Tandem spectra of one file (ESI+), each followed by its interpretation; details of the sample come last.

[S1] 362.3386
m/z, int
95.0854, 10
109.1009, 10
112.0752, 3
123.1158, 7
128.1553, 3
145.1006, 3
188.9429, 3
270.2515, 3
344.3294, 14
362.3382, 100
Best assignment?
Level 4: C24H43NO | [M+H]+. RT = 50.4 min.
Peaks: 362.3382 precursor; 344.3294 C24H42N+ (H2O lost); 145.1006 C11H13+; 123.1158 C9H15+; 112.0752 C6H10NO+; 109.1009 C8H13+; 95.0854 C7H11+

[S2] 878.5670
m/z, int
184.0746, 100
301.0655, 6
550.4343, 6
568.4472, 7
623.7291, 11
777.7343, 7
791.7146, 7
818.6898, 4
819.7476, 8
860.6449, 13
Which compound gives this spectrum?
Level 3: PC 44:12 | C52H80NO8P | [M+H]+. RT = 50.7 min.
Peaks: 184.0746 C12H10NO+

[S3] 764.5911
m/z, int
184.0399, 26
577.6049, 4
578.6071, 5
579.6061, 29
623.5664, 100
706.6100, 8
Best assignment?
Not annotated. RT = 52.9 min

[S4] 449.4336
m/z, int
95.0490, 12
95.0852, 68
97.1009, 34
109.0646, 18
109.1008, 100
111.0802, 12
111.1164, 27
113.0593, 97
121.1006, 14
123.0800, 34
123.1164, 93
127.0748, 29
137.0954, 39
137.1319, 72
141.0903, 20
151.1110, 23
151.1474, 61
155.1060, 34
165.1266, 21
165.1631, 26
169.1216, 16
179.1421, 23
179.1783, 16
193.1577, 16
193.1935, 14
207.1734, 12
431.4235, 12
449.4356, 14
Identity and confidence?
Level 4: C30H57O2+. RT = 55.0 min.
Peaks: 449.4356 precursor; 431.4235 C30H55O+ (H2O lost); 207.1734 C14H23O+; 193.1935 C14H25+; 193.1577 C13H21O+; 179.1783 C13H23+; 179.1421 C12H19O+; 169.1216 C10H17O2+; 165.1631 C12H21+; 165.1266 C11H17O+; 155.1060 C9H15O2+; 151.1474 C11H19+; 151.1110 C10H15O+; 141.0903 C8H13O2+; 137.1319 C10H17+; 137.0954 C9H13O+; 127.0748 C7H11O2+; 123.1164 C9H15+; 123.0800 C8H11O+; 121.1006 C9H13+; 113.0593 C6H9O2+; 111.1164 C8H15+; 111.0802 C7H11O+; 109.1008 C8H13+; 109.0646 C7H9O+; 97.1009 C7H13+; 95.0852 C7H11+; 95.0490 C6H7O+

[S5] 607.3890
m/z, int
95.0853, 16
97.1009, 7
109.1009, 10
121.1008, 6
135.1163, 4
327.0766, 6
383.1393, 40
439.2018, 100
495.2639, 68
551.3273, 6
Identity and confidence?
C38H56O4P+; most likely C38H55O4P as [M+H]+. No structure assigned. (p = 0.90). RT = 55.4 min.
Peaks: 551.3273 C34H48O4P+ (C4H8 lost); 495.2639 C30H40O4P+ (C8H16 lost); 439.2018 C26H32O4P+ (C12H24 lost); 383.1393 C22H24O4P+; 327.0766 C18H16O4P+; 135.1163 C10H15+; 121.1008 C9H13+; 109.1009 C8H13+; 97.1009 C7H13+; 95.0853 C7H11+
Possible structures for C38H55O4P [M+H]+ (probability): CC(C)(C)c1ccc(OP(=O)(Oc2ccc(C(C)(C)C)cc2C(C)(C)C)Oc2ccc(C(C)(C)C)cc2C(C)(C)C)cc1 (in silico) (15%); (2-tert-butylphenyl) bis(2,4-ditert-butylphenyl) phosphate, CC(C)(C)c1ccc(OP(=O)(Oc2ccccc2C(C)(C)C)Oc2ccc(C(C)(C)C)cc2C(C)(C)C)c(C(C)(C)C)c1 (4%); something else (81%)

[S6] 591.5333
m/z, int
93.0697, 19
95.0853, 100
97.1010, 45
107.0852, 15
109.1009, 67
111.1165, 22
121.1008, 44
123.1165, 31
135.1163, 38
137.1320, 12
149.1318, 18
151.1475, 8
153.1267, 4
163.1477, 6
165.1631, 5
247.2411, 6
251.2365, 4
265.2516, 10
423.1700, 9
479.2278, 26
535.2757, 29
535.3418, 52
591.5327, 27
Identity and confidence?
C38H71O4+; most likely C38H72O5 as [M+H-H2O]+. No structure assigned. (p = 0.92). RT = 58.7 min.
Peaks: 591.5327 precursor; 265.2516 C18H33O+; 251.2365 C17H31O+; 247.2411 C18H31+; 165.1631 C12H21+; 163.1477 C12H19+; 153.1267 C10H17O+; 151.1475 C11H19+; 149.1318 C11H17+; 137.1320 C10H17+; 135.1163 C10H15+; 123.1165 C9H15+; 121.1008 C9H13+; 111.1165 C8H15+; 109.1009 C8H13+; 107.0852 C8H11+; 97.1010 C7H13+; 95.0853 C7H11+; 93.0697 C7H9+

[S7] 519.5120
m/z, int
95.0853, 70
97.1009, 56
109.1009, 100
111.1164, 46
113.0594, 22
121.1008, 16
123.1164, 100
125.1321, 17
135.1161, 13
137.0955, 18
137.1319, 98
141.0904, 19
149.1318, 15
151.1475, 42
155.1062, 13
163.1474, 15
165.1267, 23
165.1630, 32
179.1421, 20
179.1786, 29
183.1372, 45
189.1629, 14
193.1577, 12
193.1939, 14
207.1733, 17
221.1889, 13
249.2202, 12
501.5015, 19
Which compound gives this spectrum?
C35H67O2+; most likely C35H66O2 as [M+H]+. No structure assigned. (p = 0.81). RT = 61.2 min.
Peaks: 501.5015 C35H65O+ (H2O lost); 249.2202 C17H29O+; 221.1889 C15H25O+; 207.1733 C14H23O+; 193.1939 C14H25+; 193.1577 C13H21O+; 189.1629 C14H21+; 183.1372 C11H19O2+; 179.1786 C13H23+; 179.1421 C12H19O+; 165.1630 C12H21+; 165.1267 C11H17O+; 163.1474 C12H19+; 155.1062 C9H15O2+; 151.1475 C11H19+; 149.1318 C11H17+; 141.0904 C8H13O2+; 137.1319 C10H17+; 137.0955 C9H13O+; 135.1161 C10H15+; 125.1321 C9H17+; 123.1164 C9H15+; 121.1008 C9H13+; 113.0594 C6H9O2+; 111.1164 C8H15+; 109.1009 C8H13+; 97.1009 C7H13+; 95.0853 C7H11+
Possible structures for C35H66O2 [M+H]+ (probability): CCCCCCCCCCCCCCCCCCCCCCCCCCCCCCC1=CC(C)OC1=O (in silico) (12%); something else (88%)

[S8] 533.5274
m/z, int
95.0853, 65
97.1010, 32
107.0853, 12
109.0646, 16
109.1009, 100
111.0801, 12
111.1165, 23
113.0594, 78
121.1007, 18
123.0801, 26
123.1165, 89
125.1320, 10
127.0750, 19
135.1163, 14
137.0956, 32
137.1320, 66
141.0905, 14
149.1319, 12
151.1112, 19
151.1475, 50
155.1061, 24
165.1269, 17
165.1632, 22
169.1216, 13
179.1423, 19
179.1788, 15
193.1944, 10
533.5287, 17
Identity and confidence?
The ion is C36H69O2+. (p = 0.93). RT = 62.0 min.
Peaks: 533.5287 precursor; 193.1944 C14H25+; 179.1788 C13H23+; 179.1423 C12H19O+; 169.1216 C10H17O2+; 165.1632 C12H21+; 165.1269 C11H17O+; 155.1061 C9H15O2+; 151.1475 C11H19+; 151.1112 C10H15O+; 149.1319 C11H17+; 141.0905 C8H13O2+; 137.1320 C10H17+; 137.0956 C9H13O+; 135.1163 C10H15+; 127.0750 C7H11O2+; 125.1320 C9H17+; 123.1165 C9H15+; 123.0801 C8H11O+; 121.1007 C9H13+; 113.0594 C6H9O2+; 111.1165 C8H15+; 111.0801 C7H11O+; 109.1009 C8H13+; 109.0646 C7H9O+; 107.0853 C8H11+; 97.1010 C7H13+; 95.0853 C7H11+

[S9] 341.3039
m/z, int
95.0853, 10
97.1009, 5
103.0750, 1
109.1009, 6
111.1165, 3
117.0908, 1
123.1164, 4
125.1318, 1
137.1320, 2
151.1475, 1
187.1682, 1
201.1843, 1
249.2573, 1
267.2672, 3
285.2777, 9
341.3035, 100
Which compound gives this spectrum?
The ion is C21H41O3+. Likely class: Glycerolipids. (p = 1.00). RT = 62.5 min.
Peaks: 341.3035 precursor; 285.2777 C18H37O2+ (C3H4O lost); 267.2672 C18H35O+ (C3H6O2 lost); 249.2573 C18H33+ (C3H8O3 lost); 201.1843 C12H25O2+ (C9H16O lost); 187.1682 C11H23O2+ (C10H18O lost); 151.1475 C11H19+ (C10H22O3 lost); 137.1320 C10H17+; 125.1318 C9H17+; 123.1164 C9H15+; 117.0908 C6H13O2+; 111.1165 C8H15+; 109.1009 C8H13+; 103.0750 C5H11O2+; 97.1009 C7H13+; 95.0853 C7H11+

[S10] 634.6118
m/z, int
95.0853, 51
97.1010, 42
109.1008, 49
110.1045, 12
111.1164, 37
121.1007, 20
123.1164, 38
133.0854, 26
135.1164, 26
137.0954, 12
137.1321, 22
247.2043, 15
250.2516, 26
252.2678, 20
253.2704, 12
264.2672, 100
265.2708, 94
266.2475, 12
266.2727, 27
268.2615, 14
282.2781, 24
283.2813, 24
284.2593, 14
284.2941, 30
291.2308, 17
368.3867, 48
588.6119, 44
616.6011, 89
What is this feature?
Lipid: Cer 18:1;O2/23:1 (C41H79NO3, [M+H]+). RT = 63.3 min.
Peaks: 616.6011 C41H78NO2+ (H2O lost); 368.3867 C24H50NO+; 291.2308 C19H31O2+; 284.2941 C18H38NO+; 284.2593 C17H34NO2+; 282.2781 C18H36NO+; 268.2615 C17H34NO+; 266.2475 C17H32NO+; 264.2672 C18H34N+; 252.2678 C17H34N+; 250.2516 C17H32N+; 247.2043 C17H27O+; 137.1321 C10H17+; 137.0954 C9H13O+; 135.1164 C10H15+; 123.1164 C9H15+; 121.1007 C9H13+; 111.1164 C8H15+; 109.1008 C8H13+; 97.1010 C7H13+; 95.0853 C7H11+

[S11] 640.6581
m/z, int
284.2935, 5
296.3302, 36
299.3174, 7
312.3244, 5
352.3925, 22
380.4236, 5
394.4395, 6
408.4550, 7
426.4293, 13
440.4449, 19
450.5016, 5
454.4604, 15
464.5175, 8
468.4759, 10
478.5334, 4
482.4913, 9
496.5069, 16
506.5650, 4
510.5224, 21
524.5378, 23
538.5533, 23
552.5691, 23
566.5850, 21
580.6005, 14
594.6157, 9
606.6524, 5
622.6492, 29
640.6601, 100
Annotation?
Best formula C41H85NO3 as [M+H]+; not identified further. RT = 63.6 min.
Peaks: 640.6601 precursor; 622.6492 C41H84NO2+ (H2O lost); 594.6157 C39H80NO2+ (C2H6O lost); 580.6005 C38H78NO2+ (C3H8O lost); 566.5850 C37H76NO2+ (C4H10O lost); 552.5691 C36H74NO2+ (C5H12O lost); 538.5533 C35H72NO2+ (C6H14O lost); 524.5378 C34H70NO2+ (C7H16O lost); 510.5224 C33H68NO2+ (C8H18O lost); 506.5650 C35H72N+ (C6H14O3 lost); 496.5069 C32H66NO2+ (C9H20O lost); 482.4913 C31H64NO2+ (C10H22O lost); 478.5334 C33H68N+ (C8H18O3 lost); 468.4759 C30H62NO2+ (C11H24O lost); 464.5175 C32H66N+ (C9H20O3 lost); 454.4604 C29H60NO2+ (C12H26O lost); 450.5016 C31H64N+ (C10H22O3 lost); 440.4449 C28H58NO2+; 426.4293 C27H56NO2+; 408.4550 C28H58N+; 394.4395 C27H56N+; 380.4236 C26H54N+; 352.3925 C24H50N+; 312.3244 C20H42NO+; 296.3302 C20H42N+; 284.2935 C18H38NO+

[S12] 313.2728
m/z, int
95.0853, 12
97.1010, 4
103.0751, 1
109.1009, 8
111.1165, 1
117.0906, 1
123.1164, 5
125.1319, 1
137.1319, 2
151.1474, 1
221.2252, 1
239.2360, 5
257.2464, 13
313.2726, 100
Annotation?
The ion is C19H37O3+. Likely class: Glycerolipids. (p = 1.00). RT = 63.8 min.
Peaks: 313.2726 precursor; 257.2464 C16H33O2+ (C3H4O lost); 239.2360 C16H31O+ (C3H6O2 lost); 221.2252 C16H29+ (C3H8O3 lost); 151.1474 C11H19+ (C8H18O3 lost); 137.1319 C10H17+ (C9H20O3 lost); 125.1319 C9H17+ (C10H20O3 lost); 123.1164 C9H15+ (C10H22O3 lost); 117.0906 C6H13O2+ (C13H24O lost); 111.1165 C8H15+; 109.1009 C8H13+; 103.0751 C5H11O2+; 97.1010 C7H13+; 95.0853 C7H11+

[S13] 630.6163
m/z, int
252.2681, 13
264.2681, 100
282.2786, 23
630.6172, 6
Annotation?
The ion is C42H80NO2+. Likely class: Sphingolipids. (p = 1.00). RT = 64.1 min.
Peaks: 630.6172 precursor; 282.2786 C18H36NO+; 264.2681 C18H34N+; 252.2681 C17H34N+

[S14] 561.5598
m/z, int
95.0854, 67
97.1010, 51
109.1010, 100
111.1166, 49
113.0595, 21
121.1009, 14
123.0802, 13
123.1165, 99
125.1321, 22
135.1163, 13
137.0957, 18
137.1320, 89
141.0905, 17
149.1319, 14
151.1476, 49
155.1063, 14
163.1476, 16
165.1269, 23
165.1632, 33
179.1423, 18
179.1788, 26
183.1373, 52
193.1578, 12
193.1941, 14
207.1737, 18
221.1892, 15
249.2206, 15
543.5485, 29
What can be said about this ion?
Tentative composition C38H73O2+. (p = 0.78). RT = 64.2 min.
Peaks: 543.5485 C38H71O+ (H2O lost); 249.2206 C17H29O+; 221.1892 C15H25O+; 207.1737 C14H23O+; 193.1941 C14H25+; 193.1578 C13H21O+; 183.1373 C11H19O2+; 179.1788 C13H23+; 179.1423 C12H19O+; 165.1632 C12H21+; 165.1269 C11H17O+; 163.1476 C12H19+; 155.1063 C9H15O2+; 151.1476 C11H19+; 149.1319 C11H17+; 141.0905 C8H13O2+; 137.1320 C10H17+; 137.0957 C9H13O+; 135.1163 C10H15+; 125.1321 C9H17+; 123.1165 C9H15+; 123.0802 C8H11O+; 121.1009 C9H13+; 113.0595 C6H9O2+; 111.1166 C8H15+; 109.1010 C8H13+; 97.1010 C7H13+; 95.0854 C7H11+

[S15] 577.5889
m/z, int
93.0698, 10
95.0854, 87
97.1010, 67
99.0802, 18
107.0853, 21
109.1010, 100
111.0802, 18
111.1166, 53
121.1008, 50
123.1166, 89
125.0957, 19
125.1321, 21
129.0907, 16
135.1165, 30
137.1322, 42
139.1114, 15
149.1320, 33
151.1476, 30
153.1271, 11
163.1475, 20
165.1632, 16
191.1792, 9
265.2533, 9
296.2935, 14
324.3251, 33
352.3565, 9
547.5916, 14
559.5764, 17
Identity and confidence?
C39H77O2+; most likely C39H76O2 as [M+H]+. No structure assigned. (p = 0.79). RT = 64.9 min.
Peaks: 559.5764 C39H75O+ (H2O lost); 265.2533 C18H33O+; 191.1792 C14H23+; 165.1632 C12H21+; 163.1475 C12H19+; 153.1271 C10H17O+; 151.1476 C11H19+; 149.1320 C11H17+; 139.1114 C9H15O+; 137.1322 C10H17+; 135.1165 C10H15+; 129.0907 C7H13O2+; 125.1321 C9H17+; 125.0957 C8H13O+; 123.1166 C9H15+; 121.1008 C9H13+; 111.1166 C8H15+; 111.0802 C7H11O+; 109.1010 C8H13+; 107.0853 C8H11+; 99.0802 C6H11O+; 97.1010 C7H13+; 95.0854 C7H11+; 93.0698 C7H9+

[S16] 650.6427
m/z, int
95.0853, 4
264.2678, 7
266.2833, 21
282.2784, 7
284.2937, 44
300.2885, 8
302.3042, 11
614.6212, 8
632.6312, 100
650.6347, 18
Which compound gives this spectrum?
The ion is C42H84NO3+. (p = 1.00). RT = 65.0 min.
Peaks: 632.6312 C42H82NO2+ (H2O lost); 614.6212 C42H80NO+ (2 H2O lost); 302.3042 C18H40NO2+; 300.2885 C18H38NO2+; 284.2937 C18H38NO+; 282.2784 C18H36NO+; 266.2833 C18H36N+; 264.2678 C18H34N+; 95.0853 C7H11+

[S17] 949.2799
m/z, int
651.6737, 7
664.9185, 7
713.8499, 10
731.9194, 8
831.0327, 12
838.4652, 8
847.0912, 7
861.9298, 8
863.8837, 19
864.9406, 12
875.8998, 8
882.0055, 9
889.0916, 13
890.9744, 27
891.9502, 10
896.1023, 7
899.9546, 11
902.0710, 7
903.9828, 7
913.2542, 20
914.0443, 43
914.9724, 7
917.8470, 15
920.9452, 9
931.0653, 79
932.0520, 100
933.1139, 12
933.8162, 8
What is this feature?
Unassigned. RT = 66.4 min

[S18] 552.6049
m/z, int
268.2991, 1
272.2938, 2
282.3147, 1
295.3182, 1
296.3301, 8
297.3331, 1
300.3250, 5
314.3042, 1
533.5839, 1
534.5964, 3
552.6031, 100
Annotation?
Formula C37H77NO ([M+H]+), rings plus double bonds: 0. No structure assigned. RT = 66.6 min.
Peaks: 552.6031 precursor; 534.5964 C37H76N+ (H2O lost); 300.3250 C19H42NO+; 296.3301 C20H42N+; 282.3147 C19H40N+; 272.2938 C17H38NO+; 268.2991 C18H38N+

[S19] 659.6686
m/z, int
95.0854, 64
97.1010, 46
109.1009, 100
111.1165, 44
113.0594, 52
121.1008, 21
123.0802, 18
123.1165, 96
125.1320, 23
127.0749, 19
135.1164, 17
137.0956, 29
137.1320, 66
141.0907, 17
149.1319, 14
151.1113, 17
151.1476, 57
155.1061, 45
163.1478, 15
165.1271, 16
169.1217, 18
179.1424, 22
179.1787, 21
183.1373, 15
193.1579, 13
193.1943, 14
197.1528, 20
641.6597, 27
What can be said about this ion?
Formula only (level 4): ion C45H87O2+; adduct uncertain. RT = 67.7 min.
Peaks: 641.6597 C45H85O+ (H2O lost); 197.1528 C12H21O2+; 193.1943 C14H25+; 193.1579 C13H21O+; 183.1373 C11H19O2+; 179.1787 C13H23+; 179.1424 C12H19O+; 169.1217 C10H17O2+; 165.1271 C11H17O+; 163.1478 C12H19+; 155.1061 C9H15O2+; 151.1476 C11H19+; 151.1113 C10H15O+; 149.1319 C11H17+; 141.0907 C8H13O2+; 137.1320 C10H17+; 137.0956 C9H13O+; 135.1164 C10H15+; 127.0749 C7H11O2+; 125.1320 C9H17+; 123.1165 C9H15+; 123.0802 C8H11O+; 121.1008 C9H13+; 113.0594 C6H9O2+; 111.1165 C8H15+; 109.1009 C8H13+; 97.1010 C7H13+; 95.0854 C7H11+

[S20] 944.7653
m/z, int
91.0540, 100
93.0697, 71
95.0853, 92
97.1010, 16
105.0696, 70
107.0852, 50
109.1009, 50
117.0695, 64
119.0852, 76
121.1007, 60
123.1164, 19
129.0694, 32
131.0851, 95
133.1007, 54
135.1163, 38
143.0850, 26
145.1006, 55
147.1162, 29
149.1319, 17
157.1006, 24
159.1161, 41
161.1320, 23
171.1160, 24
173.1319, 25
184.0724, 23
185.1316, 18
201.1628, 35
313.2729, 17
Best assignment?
C61H102NO6+; most likely C61H98O6 as [M+NH4]+. No structure assigned. Likely class: Glycerolipids. (p = 0.96). RT = 69.0 min.
Peaks: 313.2729 C19H37O3+; 201.1628 C15H21+; 185.1316 C14H17+; 184.0724 C9H12O4+•; 173.1319 C13H17+; 171.1160 C13H15+; 161.1320 C12H17+; 159.1161 C12H15+; 157.1006 C12H13+; 149.1319 C11H17+; 147.1162 C11H15+; 145.1006 C11H13+; 143.0850 C11H11+; 135.1163 C10H15+; 133.1007 C10H13+; 131.0851 C10H11+; 129.0694 C10H9+; 123.1164 C9H15+; 121.1007 C9H13+; 119.0852 C9H11+; 117.0695 C9H9+; 109.1009 C8H13+; 107.0852 C8H11+; 105.0696 C8H9+; 97.1010 C7H13+; 95.0853 C7H11+; 93.0697 C7H9+; 91.0540 C7H7+

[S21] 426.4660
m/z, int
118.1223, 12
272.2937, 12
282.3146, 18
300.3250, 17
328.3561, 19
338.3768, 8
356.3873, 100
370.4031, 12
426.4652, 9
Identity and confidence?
The ion is C28H60NO+. (p = 0.97). RT = 69.1 min.
Peaks: 426.4652 precursor; 370.4031 C24H52NO+ (C4H8 lost); 356.3873 C23H50NO+ (C5H10 lost); 338.3768 C23H48N+ (C5H12O lost); 328.3561 C21H46NO+ (C7H14 lost); 300.3250 C19H42NO+ (C9H18 lost); 282.3146 C19H40N+ (C9H20O lost); 272.2937 C17H38NO+ (C11H22 lost); 118.1223 C6H16NO+

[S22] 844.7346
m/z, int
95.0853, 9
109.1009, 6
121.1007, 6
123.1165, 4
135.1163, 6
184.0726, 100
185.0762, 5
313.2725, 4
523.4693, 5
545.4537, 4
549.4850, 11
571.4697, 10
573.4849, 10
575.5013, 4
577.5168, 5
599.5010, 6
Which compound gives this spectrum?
TG 50:4, C53H94O6, [M+NH4]+ (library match). Class: triacylglycerol. RT = 69.3 min.
Peaks: 599.5010 C39H67O4+; 575.5013 C37H67O4+; 573.4849 C37H65O4+; 571.4697 C37H63O4+; 549.4850 C35H65O4+; 545.4537 C35H61O4+; 184.0726 C9H12O4+•; 135.1163 C10H15+; 123.1165 C9H15+; 121.1007 C9H13+; 109.1009 C8H13+; 95.0853 C7H11+

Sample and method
Organism or sample type: Homo sapiens
Mass spectrometer: LTQ Orbitrap Velos
Material: primary lung fibroblasts
Treatment: mock infection (control)
Time: 0 h
Method: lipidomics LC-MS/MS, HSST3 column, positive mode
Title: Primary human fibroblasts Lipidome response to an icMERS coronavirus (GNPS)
